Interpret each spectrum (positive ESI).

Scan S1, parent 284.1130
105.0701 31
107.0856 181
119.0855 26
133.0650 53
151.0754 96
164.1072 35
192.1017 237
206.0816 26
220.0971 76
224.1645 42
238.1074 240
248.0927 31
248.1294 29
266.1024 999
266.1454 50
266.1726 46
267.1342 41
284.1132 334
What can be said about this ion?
The ion is C13H18NO6+. tR 3.1 min.
Peaks: 284.1132: C13H18NO6+ (precursor) | 266.1024: C13H16NO5+ loss of H2O | 238.1074: C12H16NO4+ loss of CH2O2 | 220.0971: C12H14NO3+ loss of CH2O2 + H2O | 192.1017: C11H14NO2+ loss of C2H4O4 | 151.0754: C9H11O2+ loss of C4H7NO4 | 133.0650: C9H9O+ loss of C4H9NO5 | 107.0856: C8H11+ loss of C5H7NO6

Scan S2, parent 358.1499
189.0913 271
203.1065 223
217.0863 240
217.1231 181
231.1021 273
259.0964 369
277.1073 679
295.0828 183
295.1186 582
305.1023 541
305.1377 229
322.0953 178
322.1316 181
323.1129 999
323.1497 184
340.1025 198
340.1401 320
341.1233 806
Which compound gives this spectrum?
The ion is C16H24NO8+. tR 3.2 min.
Peaks: 341.1233: C16H21O8+ loss of NH3 | 340.1401: C16H22NO7+ loss of H2O | 323.1129: C16H19O7+ loss of H2O + NH3 | 305.1023: C16H17O6+ loss of 2 H2O + NH3 | 295.1186: C15H19O6+ loss of CH5NO2 | 277.1073: C15H17O5+ loss of CH7NO3 | 259.0964: C15H15O4+ loss of CH9NO4 | 231.1021: C14H15O3+ loss of C2H9NO5 | 217.1231: C14H17O2+ loss of C2H7NO6 | 217.0863: C13H13O3+ loss of C3H11NO5 | 203.1065: C13H15O2+ loss of C3H9NO6 | 189.0913: C12H13O2+ loss of C4H11NO6

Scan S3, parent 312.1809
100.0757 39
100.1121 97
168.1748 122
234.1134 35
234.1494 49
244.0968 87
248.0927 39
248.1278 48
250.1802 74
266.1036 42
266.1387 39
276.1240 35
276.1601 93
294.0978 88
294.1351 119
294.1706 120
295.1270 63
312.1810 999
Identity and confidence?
The ion is C16H26NO5+. Another ion of the same compound would help confirm this. tR 3.3 min.
Peaks: 312.1810: C16H26NO5+ (precursor) | 294.1706: C16H24NO4+ loss of H2O | 276.1601: C16H22NO3+ loss of 2 H2O | 266.1387: C14H20NO4+ loss of C2H6O | 250.1802: C15H24NO2+ loss of CH2O3 | 248.1278: C14H18NO3+ loss of C2H8O2 | 234.1494: C14H20NO2+ loss of C2H6O3 | 234.1134: C13H16NO3+ loss of C3H10O2 | 168.1748: C11H22N+ loss of C5H4O5 | 100.1121: C6H14N+ | 100.0757: C5H10NO+

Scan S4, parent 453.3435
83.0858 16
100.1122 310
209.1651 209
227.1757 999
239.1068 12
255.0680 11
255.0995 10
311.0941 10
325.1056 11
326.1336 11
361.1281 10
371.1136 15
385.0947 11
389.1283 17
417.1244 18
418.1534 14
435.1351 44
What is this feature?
The ion is C24H45N4O4+. tR 3.0 min.
Peaks: 227.1757: C12H23N2O2+ | 209.1651: C12H21N2O+ | 100.1122: C6H14N+

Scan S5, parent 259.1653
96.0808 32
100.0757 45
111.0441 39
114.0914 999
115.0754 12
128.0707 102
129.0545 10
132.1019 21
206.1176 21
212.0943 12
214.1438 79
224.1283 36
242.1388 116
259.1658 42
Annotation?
Likely formula C12H22N2O4 ([M+H]+, ion C12H23N2O4+). Likely class: Fatty Acyls. tR 3.0 min.
Peaks: 259.1658: C12H23N2O4+ (precursor) | 242.1388: C12H20NO4+ loss of NH3 | 214.1438: C11H20NO3+ loss of CH3NO | 128.0707: C6H10NO2+ loss of C6H13NO2 | 114.0914: C6H12NO+ loss of C6H11NO3 | 100.0757: C5H10NO+ loss of C7H13NO3
Structure candidates for C12H22N2O4 [M+H]+, most likely first: NC(=O)CCCCC(=O)NCCCCCC(=O)O (in silico): 0.11 | not listed: 0.89

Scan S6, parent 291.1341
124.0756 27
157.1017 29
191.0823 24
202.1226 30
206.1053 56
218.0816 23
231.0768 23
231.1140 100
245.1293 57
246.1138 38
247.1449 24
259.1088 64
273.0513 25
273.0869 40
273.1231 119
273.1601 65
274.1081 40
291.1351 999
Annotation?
The ion is C15H19N2O4+. tR 3.2 min.
Peaks: 291.1351: C15H19N2O4+ (precursor) | 274.1081: C15H16NO4+ loss of NH3 | 273.1231: C15H17N2O3+ loss of H2O | 259.1088: C14H15N2O3+ loss of CH4O | 247.1449: C14H19N2O2+ loss of CO2 | 245.1293: C14H17N2O2+ loss of CH2O2 | 231.0768: C12H11N2O3+ loss of C3H8O | 218.0816: C12H12NO3+ loss of C3H7NO | 206.1053: C11H14N2O2+• | 202.1226: C13H16NO+ loss of C2H3NO3 | 191.0823: C10H11N2O2+ loss of C5H8O2 | 157.1017: C12H13+ loss of C3H6N2O4 | 124.0756: C7H10NO+ loss of C8H9NO3

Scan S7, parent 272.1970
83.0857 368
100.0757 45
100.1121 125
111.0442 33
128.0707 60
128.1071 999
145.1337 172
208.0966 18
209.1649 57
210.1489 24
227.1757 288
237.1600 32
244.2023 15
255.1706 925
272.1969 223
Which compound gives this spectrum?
The ion is C13H26N3O3+. tR 3.1 min.
Peaks: 272.1969: C13H26N3O3+ (precursor) | 255.1706: C13H23N2O3+ loss of NH3 | 227.1757: C12H23N2O2+ loss of CH3NO | 209.1649: C12H21N2O+ loss of CH5NO2 | 145.1337: C7H17N2O+ loss of C6H9NO2 | 128.1071: C7H14NO+ loss of C6H12N2O2 | 128.0707: C6H10NO2+ loss of C7H16N2O | 100.1121: C6H14N+ loss of C7H12N2O3 | 100.0757: C5H10NO+ loss of C8H16N2O2 | 83.0857: C6H11+ loss of C7H15N3O3

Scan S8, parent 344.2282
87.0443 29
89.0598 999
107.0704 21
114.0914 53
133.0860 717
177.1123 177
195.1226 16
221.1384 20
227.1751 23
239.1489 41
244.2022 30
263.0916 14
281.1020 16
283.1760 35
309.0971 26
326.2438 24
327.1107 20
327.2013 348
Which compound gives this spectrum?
Best structure, with high confidence: heptaethylene glycol, OCCOCCOCCOCCOCCOCCOCCO (C14H30O8, [M+NH4]+). Likely class: Organooxygen compounds. tR 3.3 min.
Peaks: 327.2013: C14H31O8+ loss of NH3 | 239.1489: C10H23O6+ (piece *OCCOCCOCCOCCOCCO) | 177.1123: C8H17O4+ (piece *CCOCCOCCOCCO) | 133.0860: C6H13O3+ (piece *CCOCCOCCO) | 89.0598: C4H9O2+ (piece *CCOCCO)
Structure candidates for C14H30O8 [M+NH4]+, most likely first: heptaethylene glycol, OCCOCCOCCOCCOCCOCCOCCO: 0.95 | not listed: 0.05

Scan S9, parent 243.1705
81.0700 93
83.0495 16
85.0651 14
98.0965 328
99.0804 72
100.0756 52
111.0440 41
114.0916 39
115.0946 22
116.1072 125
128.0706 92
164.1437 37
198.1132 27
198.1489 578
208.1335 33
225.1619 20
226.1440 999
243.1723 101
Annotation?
The ion is C12H23N2O3+. tR 3.0 min.
Peaks: 243.1723: C12H23N2O3+ (precursor) | 226.1440: C12H20NO3+ loss of NH3 | 198.1489: C11H20NO2+ loss of CH3NO | 128.0706: C6H10NO2+ loss of C6H13NO | 116.1072: C6H14NO+ loss of C6H9NO2 | 111.0440: C6H7O2+ loss of C6H16N2O | 100.0756: C5H10NO+ loss of C7H13NO2 | 99.0804: C6H11O+ loss of C6H12N2O2 | 98.0965: C6H12N+ loss of C6H11NO3 | 81.0700: C6H9+ loss of C6H14N2O3
Structure candidates for C12H22N2O3 [M+H]+, most likely first: NC(=O)CCCCC(=O)NCCCCCC=O (in silico): 0.11 | not listed: 0.89

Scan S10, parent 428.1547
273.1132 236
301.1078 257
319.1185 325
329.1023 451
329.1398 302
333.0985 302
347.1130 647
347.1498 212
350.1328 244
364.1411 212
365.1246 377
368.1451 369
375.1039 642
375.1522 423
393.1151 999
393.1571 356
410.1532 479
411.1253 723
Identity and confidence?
Not annotated. tR 3.2 min.

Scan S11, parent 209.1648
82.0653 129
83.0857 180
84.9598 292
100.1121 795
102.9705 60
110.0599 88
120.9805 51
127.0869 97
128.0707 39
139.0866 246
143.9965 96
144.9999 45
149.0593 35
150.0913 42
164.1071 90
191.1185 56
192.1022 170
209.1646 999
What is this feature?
The ion is C12H21N2O+. tR 3.0 min.
Peaks: 209.1646: C12H21N2O+ (precursor) | 164.1071: C10H14NO+ loss of C2H7N | 150.0913: C9H12NO+ loss of C3H9N | 139.0866: C7H11N2O+ loss of C5H10 | 127.0869: C6H11N2O+ loss of C6H10 | 110.0599: C6H8NO+ loss of C6H13N | 100.1121: C6H14N+ loss of C6H7NO | 83.0857: C6H11+ loss of C6H10N2O | 82.0653: C5H8N+ loss of C7H13NO

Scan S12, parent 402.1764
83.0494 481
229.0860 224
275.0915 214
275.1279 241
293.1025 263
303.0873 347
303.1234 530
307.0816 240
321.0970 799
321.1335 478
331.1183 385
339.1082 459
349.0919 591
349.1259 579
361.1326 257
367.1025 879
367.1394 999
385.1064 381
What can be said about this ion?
Likely formula C18H24O9 ([M+NH4]+, ion C18H28NO9+). tR 3.3 min.
Peaks: 367.1394: C18H23O8+ loss of H2O + NH3 | 339.1082: C16H19O8+ loss of C2H9NO | 331.1183: C18H19O6+ loss of H9NO3 | 321.1335: C17H21O6+ loss of CH7NO3 | 321.0970: C16H17O7+ loss of C2H11NO2 | 307.0816: C15H15O7+ loss of C3H13NO2 | 303.1234: C17H19O5+ loss of CH9NO4 | 303.0873: C16H15O6+ loss of C2H13NO3 | 293.1025: C15H17O6+ loss of C3H11NO3 | 275.1279: C16H19O4+ loss of C2H9NO5 | 275.0915: C15H15O5+ loss of C3H13NO4 | 83.0494: C5H7O+

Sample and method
Source given for the study: environmental samples
Acquired on: Q Exactive
Sample: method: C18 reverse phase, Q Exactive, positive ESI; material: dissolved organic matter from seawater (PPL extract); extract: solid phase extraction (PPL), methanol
Data set: Lab ETNP 2017 and 2018
